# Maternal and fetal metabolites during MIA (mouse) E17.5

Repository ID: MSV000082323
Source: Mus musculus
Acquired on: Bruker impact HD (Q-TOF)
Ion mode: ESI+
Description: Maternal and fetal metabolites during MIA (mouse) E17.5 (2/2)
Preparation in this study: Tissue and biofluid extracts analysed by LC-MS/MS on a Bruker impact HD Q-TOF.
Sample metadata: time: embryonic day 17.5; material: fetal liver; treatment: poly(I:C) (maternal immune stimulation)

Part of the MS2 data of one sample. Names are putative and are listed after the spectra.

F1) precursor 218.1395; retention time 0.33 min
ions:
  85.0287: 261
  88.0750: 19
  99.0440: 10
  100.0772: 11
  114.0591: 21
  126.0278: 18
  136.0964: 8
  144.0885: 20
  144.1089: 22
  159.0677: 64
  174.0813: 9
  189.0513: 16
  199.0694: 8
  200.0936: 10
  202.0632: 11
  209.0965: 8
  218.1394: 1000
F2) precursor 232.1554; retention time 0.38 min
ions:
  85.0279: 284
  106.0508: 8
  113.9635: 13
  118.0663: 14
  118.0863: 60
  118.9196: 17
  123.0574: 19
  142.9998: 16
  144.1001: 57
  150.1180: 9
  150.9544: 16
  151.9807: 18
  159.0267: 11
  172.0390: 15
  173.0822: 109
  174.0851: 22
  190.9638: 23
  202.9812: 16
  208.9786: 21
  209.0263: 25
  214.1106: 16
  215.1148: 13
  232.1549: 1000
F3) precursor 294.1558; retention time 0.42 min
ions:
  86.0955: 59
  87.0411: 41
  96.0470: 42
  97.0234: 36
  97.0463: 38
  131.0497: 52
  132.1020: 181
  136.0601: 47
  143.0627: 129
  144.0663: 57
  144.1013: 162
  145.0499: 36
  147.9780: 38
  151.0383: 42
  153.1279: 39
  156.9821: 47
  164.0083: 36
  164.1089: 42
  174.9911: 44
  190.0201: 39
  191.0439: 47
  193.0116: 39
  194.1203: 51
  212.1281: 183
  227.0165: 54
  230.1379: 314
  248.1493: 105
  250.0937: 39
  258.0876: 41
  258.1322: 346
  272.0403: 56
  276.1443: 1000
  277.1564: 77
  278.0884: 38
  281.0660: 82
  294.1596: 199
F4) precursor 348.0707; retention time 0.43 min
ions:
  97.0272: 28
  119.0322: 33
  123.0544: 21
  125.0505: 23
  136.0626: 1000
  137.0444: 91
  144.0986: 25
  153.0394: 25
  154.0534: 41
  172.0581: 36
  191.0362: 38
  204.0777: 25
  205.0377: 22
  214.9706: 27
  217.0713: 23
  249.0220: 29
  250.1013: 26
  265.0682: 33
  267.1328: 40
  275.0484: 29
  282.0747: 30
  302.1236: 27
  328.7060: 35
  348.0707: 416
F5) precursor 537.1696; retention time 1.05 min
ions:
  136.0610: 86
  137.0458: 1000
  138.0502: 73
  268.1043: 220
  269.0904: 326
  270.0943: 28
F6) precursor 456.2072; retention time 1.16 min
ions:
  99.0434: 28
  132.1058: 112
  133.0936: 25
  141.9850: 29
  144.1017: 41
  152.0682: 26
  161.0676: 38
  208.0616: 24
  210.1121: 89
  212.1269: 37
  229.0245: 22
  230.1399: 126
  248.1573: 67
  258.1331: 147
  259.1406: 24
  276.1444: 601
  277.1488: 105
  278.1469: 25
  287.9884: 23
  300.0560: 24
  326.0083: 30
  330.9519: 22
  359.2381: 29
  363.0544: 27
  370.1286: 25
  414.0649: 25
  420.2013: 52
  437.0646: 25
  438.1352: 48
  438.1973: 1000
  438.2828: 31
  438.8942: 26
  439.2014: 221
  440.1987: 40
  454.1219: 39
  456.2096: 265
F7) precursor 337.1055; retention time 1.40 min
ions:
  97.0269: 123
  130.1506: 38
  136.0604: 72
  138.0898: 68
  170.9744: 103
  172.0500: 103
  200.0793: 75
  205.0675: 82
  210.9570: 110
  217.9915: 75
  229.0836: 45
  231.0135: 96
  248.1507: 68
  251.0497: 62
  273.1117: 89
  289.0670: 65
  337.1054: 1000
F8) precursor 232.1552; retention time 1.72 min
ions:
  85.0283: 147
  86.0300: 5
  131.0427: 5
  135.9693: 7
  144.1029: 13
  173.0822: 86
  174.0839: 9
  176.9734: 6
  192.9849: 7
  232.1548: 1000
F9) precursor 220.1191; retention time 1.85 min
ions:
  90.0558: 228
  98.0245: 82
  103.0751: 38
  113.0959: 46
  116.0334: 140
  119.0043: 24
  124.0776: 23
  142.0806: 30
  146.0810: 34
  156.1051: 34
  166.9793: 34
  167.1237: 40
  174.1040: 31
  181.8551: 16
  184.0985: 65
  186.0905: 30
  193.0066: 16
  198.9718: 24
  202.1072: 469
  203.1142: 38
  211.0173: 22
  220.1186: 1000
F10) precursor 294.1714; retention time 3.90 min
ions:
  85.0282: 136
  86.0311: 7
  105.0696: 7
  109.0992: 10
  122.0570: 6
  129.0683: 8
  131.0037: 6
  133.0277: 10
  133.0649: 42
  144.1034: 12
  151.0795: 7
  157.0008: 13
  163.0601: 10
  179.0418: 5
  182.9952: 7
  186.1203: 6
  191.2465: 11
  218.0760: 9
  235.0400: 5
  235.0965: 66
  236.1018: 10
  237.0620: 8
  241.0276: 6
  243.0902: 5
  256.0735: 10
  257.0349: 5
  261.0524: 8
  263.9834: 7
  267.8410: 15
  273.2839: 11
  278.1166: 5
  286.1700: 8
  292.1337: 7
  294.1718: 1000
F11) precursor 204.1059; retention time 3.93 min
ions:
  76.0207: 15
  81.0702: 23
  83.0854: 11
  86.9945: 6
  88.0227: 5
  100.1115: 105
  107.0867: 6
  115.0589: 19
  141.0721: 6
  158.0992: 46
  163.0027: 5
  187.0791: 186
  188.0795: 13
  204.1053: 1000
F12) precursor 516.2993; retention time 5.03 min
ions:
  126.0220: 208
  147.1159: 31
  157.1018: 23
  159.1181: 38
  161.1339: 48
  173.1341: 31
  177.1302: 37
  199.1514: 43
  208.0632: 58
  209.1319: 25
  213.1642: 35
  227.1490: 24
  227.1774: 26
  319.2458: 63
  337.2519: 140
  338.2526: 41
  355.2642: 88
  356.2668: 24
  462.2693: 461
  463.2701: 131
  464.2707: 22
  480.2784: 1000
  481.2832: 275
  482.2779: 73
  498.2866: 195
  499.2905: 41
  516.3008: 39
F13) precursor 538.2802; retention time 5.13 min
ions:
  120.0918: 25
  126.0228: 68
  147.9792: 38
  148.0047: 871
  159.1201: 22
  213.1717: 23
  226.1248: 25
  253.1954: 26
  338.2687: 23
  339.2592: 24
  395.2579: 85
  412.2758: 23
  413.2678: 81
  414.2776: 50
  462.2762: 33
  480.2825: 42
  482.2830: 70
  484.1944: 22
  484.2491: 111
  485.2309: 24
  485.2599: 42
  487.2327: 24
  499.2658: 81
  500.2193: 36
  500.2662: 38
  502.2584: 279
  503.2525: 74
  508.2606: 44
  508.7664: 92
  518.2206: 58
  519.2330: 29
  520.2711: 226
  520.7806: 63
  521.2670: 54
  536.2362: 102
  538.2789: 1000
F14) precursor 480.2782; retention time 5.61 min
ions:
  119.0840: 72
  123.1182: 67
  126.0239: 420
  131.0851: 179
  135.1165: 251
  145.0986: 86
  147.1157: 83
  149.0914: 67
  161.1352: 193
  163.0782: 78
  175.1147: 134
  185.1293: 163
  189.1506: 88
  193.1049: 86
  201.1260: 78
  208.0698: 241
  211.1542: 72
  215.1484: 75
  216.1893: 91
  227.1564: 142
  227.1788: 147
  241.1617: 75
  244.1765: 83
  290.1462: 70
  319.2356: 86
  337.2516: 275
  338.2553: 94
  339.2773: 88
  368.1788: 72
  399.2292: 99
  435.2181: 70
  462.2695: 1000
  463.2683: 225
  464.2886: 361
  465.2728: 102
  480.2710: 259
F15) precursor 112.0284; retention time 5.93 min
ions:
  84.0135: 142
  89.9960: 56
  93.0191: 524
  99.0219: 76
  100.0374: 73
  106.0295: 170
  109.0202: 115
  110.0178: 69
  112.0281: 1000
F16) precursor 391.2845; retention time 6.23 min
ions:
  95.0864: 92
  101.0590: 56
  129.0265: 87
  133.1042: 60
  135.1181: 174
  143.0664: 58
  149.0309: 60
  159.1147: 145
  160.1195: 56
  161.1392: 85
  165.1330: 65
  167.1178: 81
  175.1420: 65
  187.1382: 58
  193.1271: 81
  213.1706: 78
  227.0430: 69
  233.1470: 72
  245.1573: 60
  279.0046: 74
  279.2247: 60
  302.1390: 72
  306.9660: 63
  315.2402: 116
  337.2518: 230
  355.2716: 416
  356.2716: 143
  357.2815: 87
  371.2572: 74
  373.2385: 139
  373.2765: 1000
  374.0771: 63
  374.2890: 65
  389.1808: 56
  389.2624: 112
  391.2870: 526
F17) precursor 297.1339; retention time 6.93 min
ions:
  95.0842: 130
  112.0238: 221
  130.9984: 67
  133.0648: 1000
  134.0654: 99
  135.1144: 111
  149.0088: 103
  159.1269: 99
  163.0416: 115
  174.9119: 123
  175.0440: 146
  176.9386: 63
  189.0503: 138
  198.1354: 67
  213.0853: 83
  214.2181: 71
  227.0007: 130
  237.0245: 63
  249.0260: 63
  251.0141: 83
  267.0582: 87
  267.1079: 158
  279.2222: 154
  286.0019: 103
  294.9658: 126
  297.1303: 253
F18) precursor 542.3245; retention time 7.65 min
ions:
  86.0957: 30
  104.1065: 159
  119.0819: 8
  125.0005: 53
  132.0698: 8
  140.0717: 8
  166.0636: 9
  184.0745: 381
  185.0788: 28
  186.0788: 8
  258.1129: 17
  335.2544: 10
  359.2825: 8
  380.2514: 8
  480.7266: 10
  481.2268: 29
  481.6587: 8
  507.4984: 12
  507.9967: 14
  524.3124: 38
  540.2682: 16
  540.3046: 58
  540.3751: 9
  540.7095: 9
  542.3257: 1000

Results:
F1 (218.1395): Ion formula C10H20NO4+; adduct and structure open. Confidence 0.99.
Peak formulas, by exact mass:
85.0287 = C4H5O2+
88.0750 = C4H10NO+
218.1394 = C10H20NO4+ precursor
F2 (232.1554): Ion formula C11H22NO4+; adduct and structure open. Likely class: Fatty Acyls.
Peak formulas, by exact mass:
85.0279 = C4H5O2+
118.0663 = C8H8N+
118.0863 = C5H12NO2+
173.0822 = C8H13O4+ (loss of C3H9N)
232.1549 = C11H22NO4+ precursor
F3 (294.1558): C12H24NO7+; most likely C12H23NO7 as [M+H]+. No structure assigned. Likely class: Carboxylic acids and derivatives. Confidence 0.99.
Peak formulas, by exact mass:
86.0955 = C5H12N+
131.0497 = C9H7O+
132.1020 = C6H14NO2+
136.0601 = C4H10NO4+
144.1013 = C7H14NO2+
151.0383 = C8H7O3+
212.1281 = C11H18NO3+ (loss of CH6O4)
230.1379 = C11H20NO4+ (loss of CH2O2 + H2O)
248.1493 = C11H22NO5+ (loss of CH2O2)
258.1322 = C12H20NO5+ (loss of 2 H2O)
276.1443 = C12H22NO6+ (loss of H2O)
F4 (348.0707): [M+H]+ of C10H14N5O7P: adenosine 5'-monophosphate, Nc1ncnc2c1ncn2C1OC(COP(=O)(O)O)C(O)C1O, or an isomer much like it.
Possible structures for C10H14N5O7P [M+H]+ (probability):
adenosine 5'-monophosphate, Nc1ncnc2c1ncn2C1OC(COP(=O)(O)O)C(O)C1O 48%
2'-Adenylic acid, Nc1ncnc2c1ncn2C1OC(CO)C(O)C1OP(=O)(O)O 12%
3'-AMP, Nc1ncnc2c1ncn2C1OC(CO)C(OP(=O)(O)O)C1O 6%
7-(5-O-phosphono-ribofuranosyl)-7H-purin-2-amine, N=c1nc2ncn(C3OC(COP(=O)(O)O)C(O)C3O)c2c[nH]1 5%
Nc1ncnc2c1ncn2C1(O)OCC(OCP(=O)(O)O)C1O 4%
something else 25%
F5 (537.1696): Ion formula C20H25N8O10+; adduct and structure open. Likely class: Purine nucleosides.
Peak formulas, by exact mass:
137.0458 = C5H5N4O+
269.0904 = C11H9N8O+
Possible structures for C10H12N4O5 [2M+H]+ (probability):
Inosine, O=c1nc[nH]c2c1ncn2C1OC(CO)C(O)C1O 30%
something else 70%
F6 (456.2072): C18H34NO12+; most likely C18H33NO12 as [M+H]+. No structure assigned.
Peak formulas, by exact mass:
144.1017 = C7H14NO2+
210.1121 = C11H16NO3+
230.1399 = C11H20NO4+
258.1331 = C12H20NO5+
276.1444 = C12H22NO6+
438.1973 = C18H32NO11+ (loss of H2O)
456.2096 = C18H34NO12+ precursor
Possible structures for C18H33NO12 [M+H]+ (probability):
CC(C)CC(NCC1(O)OCC(O)C(OC2OC(CO)C(O)C(O)C2O)C1O)C(=O)O 30%
CC(C)CC(NCC1(O)OC(CO)C(OC2OC(CO)C(O)C(O)C2O)C1O)C(=O)O 20%
something else 50%
F7 (337.1055): No annotation.
F8 (232.1552): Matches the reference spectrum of CAR 4:0: C11H21NO4, ion [M+H]+. Belongs to acylcarnitine.
Peak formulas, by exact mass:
85.0283 = C4H5O2+
144.1029 = C7H14NO2+ (loss of C4H8O2)
173.0822 = C8H13O4+ (loss of C3H9N)
232.1548 = C11H22NO4+ precursor
F9 (220.1191): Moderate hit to pantothenic acid, CC(C)(CO)C(O)C(=O)NCCC(=O)O; C9H17NO5 as [M+H]+. The formula is firmer than the structure. (Organic oxygen compounds / Organooxygen compounds).
Peak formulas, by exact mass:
90.0558 = C3H8NO2+
98.0245 = C4H4NO2+
103.0751 = C5H11O2+
116.0334 = C4H6NO3+
202.1072 = C9H16NO4+ (loss of H2O)
220.1186 = C9H18NO5+ precursor
F10 (294.1714): Ion formula C16H24NO4+; adduct and structure open. Confidence 0.97.
Peak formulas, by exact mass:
85.0282 = C4H5O2+
105.0696 = C8H9+
133.0277 = C8H5O2+
133.0649 = C9H9O+
235.0965 = C13H15O4+ (loss of C3H9N)
294.1718 = C16H24NO4+ precursor
F11 (204.1059): C9H18NO2S+; most likely C9H17NO2S as [M+H]+. No structure assigned. Likely class: Carboxylic acids and derivatives.
Peak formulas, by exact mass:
76.0207 = C2H6NS+
81.0702 = C6H9+
83.0854 = C6H11+
100.1115 = C6H14N+
158.0992 = C8H16NS+ (loss of CH2O2)
187.0791 = C9H15O2S+ (loss of NH3)
204.1053 = C9H18NO2S+ precursor
Possible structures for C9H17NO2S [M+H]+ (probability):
2-pentyl-1,3-thiazolidine-4-carboxylic acid, CCCCCC1NC(C(=O)O)CS1 25%
2-pentan-2-yl-1,3-thiazolidine-4-carboxylic acid, CCCC(C)C1NC(C(=O)O)CS1 10%
CC(C)CCC1NC(C(=O)O)CS1 (in silico) 6%
something else 59%
F12 (516.2993): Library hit: taurohyocholic acid; C26H45NO7S; [M+H]+; CC(CCC(=O)NCCS(=O)(=O)O)C1CCC2C3C(O)C(O)C4CC(O)CCC4(C)C3CCC12C. Alternative with the same formula: Taurocholic acid (CC(CCC(=O)NCCS(=O)(=O)O)C1CCC2C3C(O)CC4CC(O)CCC4(C)C3CC(O)C12C). Belongs to Steroids and steroid derivatives.
Peak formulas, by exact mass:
126.0220 = C2H8NO3S+
319.2458 = C21H35S+
337.2519 = C24H33O+
355.2642 = C24H35O2+
462.2693 = C26H40NO4S+ (loss of 3 H2O)
480.2784 = C26H42NO5S+ (loss of 2 H2O)
498.2866 = C26H44NO6S+ (loss of H2O)
516.3008 = C26H46NO7S+ precursor
F13 (538.2802): [M+Na]+ of C26H45NO7S. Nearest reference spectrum Taurocholic acid, CC(CCC(=O)NCCS(=O)(=O)O)C1CCC2C3C(O)CC4CC(O)CCC4(C)C3CC(O)C12C; the fit is partial, so an isomer is as likely. The isomer taurohyocholic acid (CC(CCC(=O)NCCS(=O)(=O)O)C1CCC2C3C(O)C(O)C4CC(O)CCC4(C)C3CCC12C) fits about as well. Class: Lipids and lipid-like molecules / Steroids and steroid derivatives.
Peak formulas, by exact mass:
148.0047 = C2H7NNaO3S+
159.1201 = C9H19S+
485.2599 = C25H41O7S+ (loss of CH4NNa)
520.2711 = C26H43NNaO6S+ (loss of H2O)
538.2789 = C26H45NNaO7S+ precursor
F14 (480.2782): Ion formula C26H42NO5S+; adduct and structure open. Likely class: Steroids and steroid derivatives. Possibly formed in the source.
Peak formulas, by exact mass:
131.0851 = C10H11+
135.1165 = C10H15+
161.1352 = C9H21S+
163.0782 = C7H15O2S+
175.1147 = C9H19OS+
193.1049 = C12H17S+
227.1788 = C17H23+
241.1617 = C14H25OS+
337.2516 = C24H33O+
435.2181 = C24H35O5S+ (loss of C2H7N)
462.2695 = C26H40NO4S+ (loss of H2O)
F15 (112.0284): Unassigned.
F16 (391.2845): Ion formula C24H39O4+; adduct and structure open. Likely class: Steroids and steroid derivatives. Confidence 0.99.
Peak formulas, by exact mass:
95.0864 = C7H11+
101.0590 = C5H9O2+
135.1181 = C10H15+
337.2518 = C24H33O+ (loss of 3 H2O)
356.2716 = C24H36O2+•
373.2765 = C24H37O3+ (loss of H2O)
391.2870 = C24H39O4+ precursor
F17 (297.1339): No annotation.
F18 (542.3245): [M+H]+ of LPC 20:5, C28H48NO7P (rule-based lipid annotation).
Peak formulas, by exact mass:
86.0957 = C5H12N+
104.1065 = C5H14NO+
125.0005 = C2H6O4P+
184.0745 = C5H15NO4P+
258.1129 = C15H16NO3+
524.3124 = C28H47NO6P+ (loss of H2O)
542.3257 = C28H49NO7P+ precursor
